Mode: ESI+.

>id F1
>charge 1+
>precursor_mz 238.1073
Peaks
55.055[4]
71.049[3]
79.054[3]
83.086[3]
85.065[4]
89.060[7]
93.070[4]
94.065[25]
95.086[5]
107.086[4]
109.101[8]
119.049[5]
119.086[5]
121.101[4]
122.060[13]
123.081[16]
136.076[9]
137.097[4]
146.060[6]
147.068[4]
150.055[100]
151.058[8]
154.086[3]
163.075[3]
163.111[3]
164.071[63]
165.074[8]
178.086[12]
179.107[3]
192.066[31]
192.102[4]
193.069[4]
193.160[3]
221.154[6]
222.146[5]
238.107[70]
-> Ion formula C12H16NO4+; adduct and structure open. Eluted at 3.5 min.
Peak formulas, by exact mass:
- m/z 89.060 C4H9O2+
- m/z 93.070 C7H9+
- m/z 94.065 C6H8N+
- m/z 95.086 C7H11+
- m/z 109.101 C8H13+
- m/z 119.049 C8H7O+
- m/z 119.086 C9H11+
- m/z 122.060 C7H8NO+
- m/z 123.081 C8H11O+
- m/z 136.076 C8H10NO+
- m/z 146.060 C9H8NO+ (C3H8O3 lost)
- m/z 150.055 C8H8NO2+ (C4H8O2 lost)
- m/z 164.071 C9H10NO2+ (C3H6O2 lost)
- m/z 178.086 C10H12NO2+ (C2H4O2 lost)
- m/z 192.066 C10H10NO3+ (C2H6O lost)
- m/z 238.107 C12H16NO4+ precursor

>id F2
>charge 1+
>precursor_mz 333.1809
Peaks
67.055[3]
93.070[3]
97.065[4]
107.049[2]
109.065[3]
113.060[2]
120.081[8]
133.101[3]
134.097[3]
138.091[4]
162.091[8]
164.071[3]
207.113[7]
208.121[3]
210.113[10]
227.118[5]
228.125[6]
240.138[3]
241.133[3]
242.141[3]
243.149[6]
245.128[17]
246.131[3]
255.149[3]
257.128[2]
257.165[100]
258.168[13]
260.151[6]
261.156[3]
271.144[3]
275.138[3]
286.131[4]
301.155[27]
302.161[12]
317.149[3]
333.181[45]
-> C18H25N2O4+; most likely C18H24N2O4 as [M+H]+. No structure assigned. Eluted at 3.5 min.
Peak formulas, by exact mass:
- m/z 120.081 C8H10N+
- m/z 162.091 C10H12NO+
- m/z 207.113 C11H15N2O2+
- m/z 210.113 C11H16NO3+
- m/z 227.118 C14H15N2O+
- m/z 243.149 C15H19N2O+ (C3H6O3 lost)
- m/z 245.128 C14H17N2O2+ (C4H8O2 lost)
- m/z 257.165 C16H21N2O+ (C2H4O3 lost)
- m/z 301.155 C17H21N2O3+ (CH4O lost)
- m/z 333.181 C18H25N2O4+ precursor

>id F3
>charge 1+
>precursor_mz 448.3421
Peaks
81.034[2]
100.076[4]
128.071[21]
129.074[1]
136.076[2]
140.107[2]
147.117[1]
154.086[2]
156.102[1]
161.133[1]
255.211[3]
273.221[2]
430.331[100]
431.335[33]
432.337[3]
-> Ion formula C27H46NO4+; adduct and structure open. Class: Steroids and steroid derivatives. Eluted at 3.5 min.
Peak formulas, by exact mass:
- m/z 128.071 C6H10NO2+
- m/z 430.331 C27H44NO3+ (H2O lost)

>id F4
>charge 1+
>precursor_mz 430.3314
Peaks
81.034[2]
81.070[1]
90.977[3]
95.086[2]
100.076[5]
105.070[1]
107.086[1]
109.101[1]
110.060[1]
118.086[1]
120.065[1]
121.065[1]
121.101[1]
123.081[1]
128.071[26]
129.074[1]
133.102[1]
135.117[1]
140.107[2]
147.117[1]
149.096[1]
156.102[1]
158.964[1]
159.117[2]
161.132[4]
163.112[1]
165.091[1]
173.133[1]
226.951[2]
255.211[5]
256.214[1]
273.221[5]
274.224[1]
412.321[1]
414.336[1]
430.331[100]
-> Ion formula C27H44NO3+; adduct and structure open. Eluted at 3.5 min.
Peak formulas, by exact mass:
- m/z 81.034 C5H5O+
- m/z 81.070 C6H9+
- m/z 95.086 C7H11+
- m/z 100.076 C5H10NO+
- m/z 105.070 C8H9+
- m/z 107.086 C8H11+
- m/z 121.101 C9H13+
- m/z 128.071 C6H10NO2+
- m/z 140.107 C8H14NO+
- m/z 147.117 C11H15+
- m/z 156.102 C8H14NO2+
- m/z 159.117 C12H15+
- m/z 161.132 C12H17+
- m/z 255.211 C19H27+
- m/z 273.221 C19H29O+
- m/z 412.321 C27H42NO2+ (H2O lost)
- m/z 430.331 C27H44NO3+ precursor

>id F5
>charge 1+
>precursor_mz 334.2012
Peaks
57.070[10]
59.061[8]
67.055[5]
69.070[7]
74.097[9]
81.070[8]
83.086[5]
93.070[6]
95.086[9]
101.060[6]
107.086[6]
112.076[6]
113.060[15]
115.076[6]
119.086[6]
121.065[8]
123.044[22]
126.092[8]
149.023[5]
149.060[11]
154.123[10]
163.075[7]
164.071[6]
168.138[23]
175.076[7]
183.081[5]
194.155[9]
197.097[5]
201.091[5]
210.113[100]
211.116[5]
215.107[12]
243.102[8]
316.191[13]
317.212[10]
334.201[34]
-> Ion formula C19H28NO4+; adduct and structure open. Eluted at 3.5 min.
Peak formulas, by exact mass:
- m/z 57.070 C4H9+
- m/z 67.055 C5H7+
- m/z 69.070 C5H9+
- m/z 74.097 C4H12N+
- m/z 81.070 C6H9+
- m/z 83.086 C6H11+
- m/z 93.070 C7H9+
- m/z 95.086 C7H11+
- m/z 101.060 C5H9O2+
- m/z 107.086 C8H11+
- m/z 112.076 C6H10NO+
- m/z 113.060 C6H9O2+
- m/z 115.076 C6H11O2+
- m/z 119.086 C9H11+
- m/z 121.065 C8H9O+
- m/z 123.044 C7H7O2+
- m/z 126.092 C7H12NO+
- m/z 149.023 C8H5O3+
- m/z 149.060 C9H9O2+
- m/z 154.123 C9H16NO+
- m/z 163.075 C10H11O2+
- m/z 164.071 C9H10NO2+
- m/z 168.138 C10H18NO+
- m/z 175.076 C11H11O2+
- m/z 183.081 C13H11O+
- m/z 194.155 C12H20NO+
- m/z 201.091 C13H13O2+
- m/z 210.113 C11H16NO3+
- m/z 215.107 C14H15O2+
- m/z 316.191 C19H26NO3+ (H2O lost)
- m/z 334.201 C19H28NO4+ precursor

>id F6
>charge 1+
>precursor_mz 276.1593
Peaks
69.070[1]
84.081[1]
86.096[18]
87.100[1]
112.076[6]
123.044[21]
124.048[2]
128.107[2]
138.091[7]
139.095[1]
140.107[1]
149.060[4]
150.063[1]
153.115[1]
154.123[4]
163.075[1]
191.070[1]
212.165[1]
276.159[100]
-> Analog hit: Piperanine | O=C(C=CCCc1ccc2c(c1)OCO2)N1CCCCC1 | [M+H]+ | delta -12.0000 | -C. So [M+H]+ of C16H21NO3. The formula is firmer than the structure. Eluted at 3.6 min.
Peak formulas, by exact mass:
- m/z 69.070 C5H9+
- m/z 84.081 C5H10N+
- m/z 86.096 C5H12N+
- m/z 112.076 C6H10NO+
- m/z 123.044 C7H7O2+
- m/z 128.107 C7H14NO+
- m/z 138.091 C8H12NO+
- m/z 140.107 C8H14NO+
- m/z 149.060 C9H9O2+
- m/z 154.123 C9H16NO+
- m/z 163.075 C10H11O2+
- m/z 191.070 C11H11O3+ (C5H11N lost)
- m/z 276.159 C16H22NO3+ precursor

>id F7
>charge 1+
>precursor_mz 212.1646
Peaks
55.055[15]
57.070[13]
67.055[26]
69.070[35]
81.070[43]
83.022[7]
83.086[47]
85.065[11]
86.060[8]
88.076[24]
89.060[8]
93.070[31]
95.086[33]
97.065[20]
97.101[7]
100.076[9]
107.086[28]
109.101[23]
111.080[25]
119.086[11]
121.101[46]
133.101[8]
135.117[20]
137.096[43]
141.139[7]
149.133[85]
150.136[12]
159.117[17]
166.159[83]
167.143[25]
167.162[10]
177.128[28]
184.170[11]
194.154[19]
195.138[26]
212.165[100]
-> Ion formula C12H22NO2+; adduct and structure open. Eluted at 3.6 min.
Peak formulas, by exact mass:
- m/z 55.055 C4H7+
- m/z 57.070 C4H9+
- m/z 67.055 C5H7+
- m/z 69.070 C5H9+
- m/z 81.070 C6H9+
- m/z 83.086 C6H11+
- m/z 85.065 C5H9O+
- m/z 86.060 C4H8NO+
- m/z 88.076 C4H10NO+
- m/z 93.070 C7H9+
- m/z 95.086 C7H11+
- m/z 97.065 C6H9O+
- m/z 97.101 C7H13+
- m/z 100.076 C5H10NO+
- m/z 107.086 C8H11+
- m/z 109.101 C8H13+
- m/z 111.080 C7H11O+
- m/z 119.086 C9H11+ (C3H11NO2 lost)
- m/z 121.101 C9H13+ (C3H9NO2 lost)
- m/z 133.101 C10H13+ (C2H9NO2 lost)
- m/z 135.117 C10H15+ (C2H7NO2 lost)
- m/z 137.096 C9H13O+ (C3H9NO lost)
- m/z 149.133 C11H17+ (CH5NO2 lost)
- m/z 159.117 C12H15+ (2 H2O + NH3 lost)
- m/z 166.159 C11H20N+ (CH2O2 lost)
- m/z 167.143 C11H19O+ (CH3NO lost)
- m/z 177.128 C12H17O+ (H2O + NH3 lost)
- m/z 184.170 C11H22NO+ (CO lost)
- m/z 194.154 C12H20NO+ (H2O lost)
- m/z 195.138 C12H19O2+ (NH3 lost)
- m/z 212.165 C12H22NO2+ precursor

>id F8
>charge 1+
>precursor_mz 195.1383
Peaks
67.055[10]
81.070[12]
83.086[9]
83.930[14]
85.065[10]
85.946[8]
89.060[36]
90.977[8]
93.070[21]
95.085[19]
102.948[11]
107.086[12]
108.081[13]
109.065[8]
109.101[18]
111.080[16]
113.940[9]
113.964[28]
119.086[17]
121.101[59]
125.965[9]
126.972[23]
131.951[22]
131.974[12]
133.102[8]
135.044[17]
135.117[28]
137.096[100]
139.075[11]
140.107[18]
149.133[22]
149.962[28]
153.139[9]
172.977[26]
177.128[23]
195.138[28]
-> Ion formula C12H19O2+; adduct and structure open. Eluted at 3.6 min.
Peak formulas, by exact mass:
- m/z 67.055 C5H7+
- m/z 81.070 C6H9+
- m/z 83.086 C6H11+
- m/z 85.065 C5H9O+
- m/z 93.070 C7H9+
- m/z 95.085 C7H11+
- m/z 107.086 C8H11+ (C4H8O2 lost)
- m/z 109.065 C7H9O+ (C5H10O lost)
- m/z 109.101 C8H13+ (C4H6O2 lost)
- m/z 111.080 C7H11O+ (C5H8O lost)
- m/z 119.086 C9H11+ (C3H8O2 lost)
- m/z 121.101 C9H13+ (C3H6O2 lost)
- m/z 133.102 C10H13+ (C2H6O2 lost)
- m/z 135.117 C10H15+ (C2H4O2 lost)
- m/z 137.096 C9H13O+ (C3H6O lost)
- m/z 139.075 C8H11O2+ (C4H8 lost)
- m/z 149.133 C11H17+ (CH2O2 lost)
- m/z 177.128 C12H17O+ (H2O lost)
- m/z 195.138 C12H19O2+ precursor

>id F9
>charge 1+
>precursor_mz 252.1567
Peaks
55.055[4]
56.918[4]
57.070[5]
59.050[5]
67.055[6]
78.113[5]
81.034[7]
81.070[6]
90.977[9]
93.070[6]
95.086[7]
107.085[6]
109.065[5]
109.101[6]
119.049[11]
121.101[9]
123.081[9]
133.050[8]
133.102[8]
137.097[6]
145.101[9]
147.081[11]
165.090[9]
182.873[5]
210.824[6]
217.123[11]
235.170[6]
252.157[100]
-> Ion formula C12H23NNaO3+; adduct and structure open. This ion alone may not settle the call. Eluted at 3.6 min.
Peak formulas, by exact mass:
- m/z 55.055 C4H7+
- m/z 57.070 C4H9+
- m/z 59.050 C3H7O+
- m/z 67.055 C5H7+
- m/z 81.034 C5H5O+
- m/z 81.070 C6H9+
- m/z 93.070 C7H9+
- m/z 95.086 C7H11+
- m/z 107.085 C8H11+
- m/z 109.065 C7H9O+
- m/z 109.101 C8H13+
- m/z 119.049 C8H7O+
- m/z 121.101 C9H13+
- m/z 123.081 C8H11O+
- m/z 133.102 C10H13+
- m/z 137.097 C9H13O+
- m/z 145.101 C11H13+
- m/z 147.081 C10H11O+
- m/z 252.157 C12H23NNaO3+ precursor

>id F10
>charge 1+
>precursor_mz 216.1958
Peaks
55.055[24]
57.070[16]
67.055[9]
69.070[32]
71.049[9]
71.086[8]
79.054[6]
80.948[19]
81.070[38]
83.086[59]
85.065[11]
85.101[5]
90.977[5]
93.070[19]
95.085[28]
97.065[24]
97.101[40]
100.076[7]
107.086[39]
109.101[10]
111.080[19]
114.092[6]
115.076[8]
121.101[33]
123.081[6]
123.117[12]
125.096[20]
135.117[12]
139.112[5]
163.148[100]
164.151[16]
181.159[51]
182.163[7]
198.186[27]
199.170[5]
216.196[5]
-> Ion formula C12H26NO2+; adduct and structure open. Eluted at 3.6 min.
Peak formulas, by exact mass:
- m/z 55.055 C4H7+
- m/z 57.070 C4H9+
- m/z 67.055 C5H7+
- m/z 69.070 C5H9+
- m/z 71.049 C4H7O+
- m/z 71.086 C5H11+
- m/z 79.054 C6H7+
- m/z 81.070 C6H9+
- m/z 83.086 C6H11+
- m/z 85.065 C5H9O+
- m/z 85.101 C6H13+
- m/z 93.070 C7H9+
- m/z 95.085 C7H11+
- m/z 97.065 C6H9O+
- m/z 97.101 C7H13+
- m/z 100.076 C5H10NO+
- m/z 107.086 C8H11+
- m/z 109.101 C8H13+
- m/z 111.080 C7H11O+
- m/z 114.092 C6H12NO+
- m/z 115.076 C6H11O2+
- m/z 121.101 C9H13+ (C3H13NO2 lost)
- m/z 123.117 C9H15+ (C3H11NO2 lost)
- m/z 135.117 C10H15+ (C2H11NO2 lost)
- m/z 139.112 C9H15O+ (C3H11NO lost)
- m/z 163.148 C12H19+ (2 H2O + NH3 lost)
- m/z 181.159 C12H21O+ (H2O + NH3 lost)
- m/z 198.186 C12H24NO+ (H2O lost)
- m/z 199.170 C12H23O2+ (NH3 lost)
- m/z 216.196 C12H26NO2+ precursor

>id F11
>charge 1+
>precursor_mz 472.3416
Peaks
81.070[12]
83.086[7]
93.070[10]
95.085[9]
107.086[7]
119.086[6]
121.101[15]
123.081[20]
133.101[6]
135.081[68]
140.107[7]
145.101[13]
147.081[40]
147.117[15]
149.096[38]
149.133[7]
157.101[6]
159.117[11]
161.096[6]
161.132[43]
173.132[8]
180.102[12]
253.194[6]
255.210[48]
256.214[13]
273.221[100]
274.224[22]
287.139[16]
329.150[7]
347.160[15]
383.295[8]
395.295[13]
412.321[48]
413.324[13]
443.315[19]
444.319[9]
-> Ion formula C29H46NO4+; adduct and structure open. Eluted at 3.6 min.
Peak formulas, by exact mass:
- m/z 81.070 C6H9+
- m/z 83.086 C6H11+
- m/z 93.070 C7H9+
- m/z 95.085 C7H11+
- m/z 107.086 C8H11+
- m/z 119.086 C9H11+
- m/z 121.101 C9H13+
- m/z 123.081 C8H11O+
- m/z 133.101 C10H13+
- m/z 135.081 C9H11O+
- m/z 140.107 C8H14NO+
- m/z 145.101 C11H13+
- m/z 147.081 C10H11O+
- m/z 147.117 C11H15+
- m/z 149.096 C10H13O+
- m/z 149.133 C11H17+
- m/z 157.101 C12H13+
- m/z 159.117 C12H15+
- m/z 161.096 C11H13O+
- m/z 161.132 C12H17+
- m/z 173.132 C13H17+
- m/z 180.102 C10H14NO2+
- m/z 253.194 C19H25+
- m/z 255.210 C19H27+
- m/z 273.221 C19H29O+
- m/z 383.295 C26H39O2+ (C3H7NO2 lost)
- m/z 395.295 C27H39O2+ (C2H7NO2 lost)
- m/z 412.321 C27H42NO2+ (C2H4O2 lost)
- m/z 443.315 C28H43O4+ (CH3N lost)

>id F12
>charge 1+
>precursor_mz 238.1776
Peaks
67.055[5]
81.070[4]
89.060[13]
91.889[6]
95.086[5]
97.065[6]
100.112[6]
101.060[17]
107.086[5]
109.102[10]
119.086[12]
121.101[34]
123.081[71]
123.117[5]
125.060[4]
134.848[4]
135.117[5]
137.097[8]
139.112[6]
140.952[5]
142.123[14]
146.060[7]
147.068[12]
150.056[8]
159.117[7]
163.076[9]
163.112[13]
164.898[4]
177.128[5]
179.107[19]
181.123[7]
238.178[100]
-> Ion formula C12H25NNaO2+; adduct and structure open. This ion alone may not settle the call. Eluted at 3.6 min.
Peak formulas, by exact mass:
- m/z 67.055 C5H7+
- m/z 81.070 C6H9+
- m/z 95.086 C7H11+
- m/z 97.065 C6H9O+
- m/z 100.112 C6H14N+
- m/z 101.060 C5H9O2+
- m/z 107.086 C8H11+
- m/z 109.102 C8H13+
- m/z 119.086 C9H11+
- m/z 121.101 C9H13+
- m/z 123.081 C8H11O+
- m/z 123.117 C9H15+
- m/z 135.117 C10H15+
- m/z 137.097 C9H13O+
- m/z 139.112 C9H15O+ (C3H10NNaO lost)
- m/z 142.123 C8H16NO+ (C4H9NaO lost)
- m/z 238.178 C12H25NNaO2+ precursor

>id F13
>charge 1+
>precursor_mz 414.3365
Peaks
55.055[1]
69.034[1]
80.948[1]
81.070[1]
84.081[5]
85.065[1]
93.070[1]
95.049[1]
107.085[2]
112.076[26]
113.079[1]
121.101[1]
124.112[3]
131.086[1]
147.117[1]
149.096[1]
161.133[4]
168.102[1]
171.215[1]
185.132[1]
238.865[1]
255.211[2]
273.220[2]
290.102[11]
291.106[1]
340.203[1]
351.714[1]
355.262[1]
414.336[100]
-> Ion formula C27H44NO2+; adduct and structure open. Eluted at 3.6 min.
Peak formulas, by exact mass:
- m/z 55.055 C4H7+
- m/z 81.070 C6H9+
- m/z 84.081 C5H10N+
- m/z 85.065 C5H9O+
- m/z 107.085 C8H11+
- m/z 112.076 C6H10NO+
- m/z 121.101 C9H13+
- m/z 124.112 C8H14N+
- m/z 131.086 C10H11+
- m/z 147.117 C11H15+
- m/z 149.096 C10H13O+
- m/z 161.133 C12H17+
- m/z 255.211 C19H27+
- m/z 414.336 C27H44NO2+ precursor
Ranked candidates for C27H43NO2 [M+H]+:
- CC1=C2CC3C(CCC4CC(O)CCC43C)C2CCC12OC1CC(C)CNC1C2C (0.12)
- CC1C=CC2(NC1)OC1CC3C4CCC5CC(O)CCC5(C)C4CCC3(C)C1C2C (in silico) (0.06)
- CC1CN=C(C(=O)C(C)C2CCC3C4CCC5CC(O)CCC5(C)C4CCC23C)C1 (0.05)
- CC1CNC2=C(C1)OC1CC3C4CCC5CC(O)CCC5(C)C4CCC3(C)C1C2C (0.05)
- not listed (0.72)

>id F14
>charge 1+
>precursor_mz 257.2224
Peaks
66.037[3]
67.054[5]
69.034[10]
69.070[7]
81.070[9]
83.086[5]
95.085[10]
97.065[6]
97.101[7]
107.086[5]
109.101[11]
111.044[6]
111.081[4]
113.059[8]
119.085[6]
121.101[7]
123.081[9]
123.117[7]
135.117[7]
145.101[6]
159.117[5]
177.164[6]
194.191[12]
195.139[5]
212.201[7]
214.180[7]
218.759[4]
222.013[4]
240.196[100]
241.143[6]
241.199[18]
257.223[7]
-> Ion formula C14H29N2O2+; adduct and structure open. Eluted at 3.7 min.
Peak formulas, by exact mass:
- m/z 67.054 C5H7+
- m/z 69.034 C4H5O+
- m/z 69.070 C5H9+
- m/z 81.070 C6H9+
- m/z 83.086 C6H11+
- m/z 95.085 C7H11+
- m/z 97.065 C6H9O+
- m/z 97.101 C7H13+
- m/z 107.086 C8H11+
- m/z 109.101 C8H13+
- m/z 111.044 C6H7O2+
- m/z 111.081 C7H11O+
- m/z 113.059 C6H9O2+
- m/z 119.085 C9H11+
- m/z 121.101 C9H13+
- m/z 123.081 C8H11O+
- m/z 123.117 C9H15+
- m/z 135.117 C10H15+
- m/z 177.164 C13H21+ (CH8N2O2 lost)
- m/z 194.191 C13H24N+ (CH5NO2 lost)
- m/z 212.201 C13H26NO+ (CH3NO lost)
- m/z 214.180 C12H24NO2+ (C2H5N lost)
- m/z 240.196 C14H26NO2+ (NH3 lost)
- m/z 257.223 C14H29N2O2+ precursor
Ranked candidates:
- tetradecanediamide, NC(=O)CCCCCCCCCCCCC(N)=O as [M+H]+ (0.23)
- 13-cyanotridecanoic acid, N#CCCCCCCCCCCCCC(=O)O as [M+NH4]+ (0.05)
- not listed (0.72)

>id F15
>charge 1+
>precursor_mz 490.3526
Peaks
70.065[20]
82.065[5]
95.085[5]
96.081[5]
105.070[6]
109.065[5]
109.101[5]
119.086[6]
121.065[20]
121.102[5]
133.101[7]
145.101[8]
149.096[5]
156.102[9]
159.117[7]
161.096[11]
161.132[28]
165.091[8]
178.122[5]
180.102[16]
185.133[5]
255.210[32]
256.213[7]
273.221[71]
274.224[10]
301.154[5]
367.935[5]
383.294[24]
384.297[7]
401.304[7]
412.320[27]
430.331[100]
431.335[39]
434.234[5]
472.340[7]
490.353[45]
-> C29H48NO5+; most likely C29H47NO5 as [M+H]+. No structure assigned. Eluted at 3.7 min.
Peak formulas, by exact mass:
- m/z 70.065 C4H8N+
- m/z 82.065 C5H8N+
- m/z 95.085 C7H11+
- m/z 96.081 C6H10N+
- m/z 105.070 C8H9+
- m/z 109.065 C7H9O+
- m/z 109.101 C8H13+
- m/z 119.086 C9H11+
- m/z 121.065 C8H9O+
- m/z 121.102 C9H13+
- m/z 133.101 C10H13+
- m/z 145.101 C11H13+
- m/z 149.096 C10H13O+
- m/z 156.102 C8H14NO2+
- m/z 159.117 C12H15+
- m/z 161.096 C11H13O+
- m/z 161.132 C12H17+
- m/z 165.091 C10H13O2+
- m/z 178.122 C11H16NO+
- m/z 180.102 C10H14NO2+
- m/z 185.133 C14H17+
- m/z 255.210 C19H27+
- m/z 273.221 C19H29O+
- m/z 383.294 C26H39O2+
- m/z 401.304 C26H41O3+ (C3H7NO2 lost)
- m/z 412.320 C27H42NO2+ (C2H6O3 lost)
- m/z 430.331 C27H44NO3+ (C2H4O2 lost)
- m/z 490.353 C29H48NO5+ precursor
Ranked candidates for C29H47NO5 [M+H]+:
- CC(=O)OC1CC(CO)CNC12OC1CC3C4CCC5CC(O)CCC5(C)C4CCC3(C)C1C2C (in silico) (0.15)
- CC(=O)OC1CCC2(C)C(CCC3C2CCC2(C)C3CC3OC4(NCC(CO)CC4O)C(C)C32)C1 (in silico) (0.03)
- not listed (0.82)

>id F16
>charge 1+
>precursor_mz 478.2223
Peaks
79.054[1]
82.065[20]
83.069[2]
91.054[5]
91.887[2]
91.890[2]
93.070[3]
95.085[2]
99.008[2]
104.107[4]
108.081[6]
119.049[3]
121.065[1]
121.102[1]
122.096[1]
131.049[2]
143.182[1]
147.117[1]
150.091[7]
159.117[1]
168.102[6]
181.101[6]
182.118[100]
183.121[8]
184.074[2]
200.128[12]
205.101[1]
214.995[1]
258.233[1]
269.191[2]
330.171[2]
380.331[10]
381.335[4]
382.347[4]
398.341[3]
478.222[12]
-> C28H32NO6+; most likely C28H31NO6 as [M+H]+. No structure assigned. Eluted at 3.7 min.
Peak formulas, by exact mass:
- m/z 82.065 C5H8N+
- m/z 91.054 C7H7+
- m/z 104.107 C5H14NO+
- m/z 108.081 C7H10N+
- m/z 150.091 C9H12NO+
- m/z 168.102 C9H14NO2+
- m/z 181.101 C14H13+
- m/z 182.118 C10H16NO2+
- m/z 200.128 C10H18NO3+
- m/z 478.222 C28H32NO6+ precursor
Ranked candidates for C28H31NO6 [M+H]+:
- COC(=O)C1C(OC(=O)C2C(C(=O)O)C(c3ccccc3)C2c2ccccc2)CC2CCC1N2C (in silico) (0.11)
- COC(=O)C1C(OC(=O)C2C(c3ccccc3)C(C(=O)O)C2c2ccccc2)CC2CCC1N2C (in silico) (0.08)
- not listed (0.81)

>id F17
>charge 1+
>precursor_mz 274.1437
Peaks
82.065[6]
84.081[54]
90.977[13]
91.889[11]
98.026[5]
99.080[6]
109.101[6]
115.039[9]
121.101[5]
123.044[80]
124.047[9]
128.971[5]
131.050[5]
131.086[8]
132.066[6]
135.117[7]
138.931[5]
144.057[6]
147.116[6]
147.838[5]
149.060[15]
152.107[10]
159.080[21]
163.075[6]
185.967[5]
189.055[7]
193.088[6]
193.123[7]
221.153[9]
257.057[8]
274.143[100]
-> Ion formula C16H20NO3+; adduct and structure open. Eluted at 3.8 min.
Peak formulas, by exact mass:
- m/z 82.065 C5H8N+
- m/z 84.081 C5H10N+
- m/z 99.080 C6H11O+
- m/z 109.101 C8H13+
- m/z 115.039 C5H7O3+
- m/z 121.101 C9H13+
- m/z 123.044 C7H7O2+
- m/z 131.050 C9H7O+
- m/z 131.086 C10H11+
- m/z 132.066 C5H10NO3+
- m/z 135.117 C10H15+
- m/z 147.116 C11H15+
- m/z 149.060 C9H9O2+
- m/z 152.107 C9H14NO+
- m/z 159.080 C11H11O+
- m/z 163.075 C10H11O2+
- m/z 189.055 C11H9O3+ (C5H11N lost)
- m/z 193.123 C12H17O2+ (C4H3NO lost)
- m/z 274.143 C16H20NO3+ precursor
Ranked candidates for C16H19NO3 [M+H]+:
- O=C(C=CCCc1ccc(O)c(O)c1)N1C=CCCC1 (in silico) (0.12)
- not listed (0.88)

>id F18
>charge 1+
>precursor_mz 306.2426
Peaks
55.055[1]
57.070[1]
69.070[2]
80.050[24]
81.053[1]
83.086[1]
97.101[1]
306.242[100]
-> Ion formula C19H32NO2+; adduct and structure open. Eluted at 3.8 min.
Peak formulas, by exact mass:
- m/z 69.070 C5H9+
- m/z 80.050 C5H6N+
- m/z 83.086 C6H11+
- m/z 306.242 C19H32NO2+ precursor

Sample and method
Sample origin: Homo sapiens
Acquired on: Q Exactive
Material: stool
Clinical group: schizophrenia
Method: positive mode, Q Exactive
Title: Schizophrenia and aging study
MassIVE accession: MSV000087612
